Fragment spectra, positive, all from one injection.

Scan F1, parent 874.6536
strong (>30%): 184.072 689.637 690.654 [C41H89NO4P+]
medium (5-30%): 158.132 210.073 277.221 283.036 342.145 449.295 871.686
Assignment: PS 42:1, C48H92NO10P, [M+H]+; phosphatidylserine by its class-specific fragments. RT = 556 s

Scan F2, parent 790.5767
strong (>30%): 790.571 [C46H81NO7P+ precursor]
medium (5-30%): 110.072 184.072 [C5H15NO4P+] 233.023 315.954 467.910 605.027 671.579 729.536 788.556
Assignment: ether phosphatidylcholine; PC O-38:7; C46H80NO7P; [M+H]+. Only the total of carbons and double bonds is known. RT = 726 s

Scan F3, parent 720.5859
strong (>30%): 184.071 [C5H15NO4P+]
medium (5-30%): 135.012 137.129 184.113 [C13H14N+] 186.071 340.322 [C21H42NO2+] 527.147 533.193 577.516 [C37H69O4+] 605.534
Assignment: Lipid: PC O-32:0 (C40H82NO7P, [M+H]+). RT = 461 s

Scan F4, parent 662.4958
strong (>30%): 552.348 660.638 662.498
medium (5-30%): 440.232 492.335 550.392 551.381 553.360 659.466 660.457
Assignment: Unassigned. RT = 645 s

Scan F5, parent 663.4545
strong (>30%): 495.266 [C30H40O4P+] 496.268 551.328 [C34H48O4P+] 607.388 [C38H56O4P+]
medium (5-30%): 439.204 [C26H32O4P+] 440.205 552.332 553.335 608.392 663.452 [C42H64O4P+ precursor]
Assignment: Neutral formula C42H63O4P ([M+H]+); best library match Tris(2,4-di-tert-butylphenyl)phosphate, SMILES CC(C)(C)c1ccc(OP(=O)(Oc2ccc(C(C)(C)C)cc2C(C)(C)C)Oc2ccc(C(C)(C)C)cc2C(C)(C)C)c(C(C)(C)C)c1. RT = 776 s

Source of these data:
Acquired on: maXis
Run type: blank
Project: 3D WinCF Tubes
Keywords: cystic fibrosis
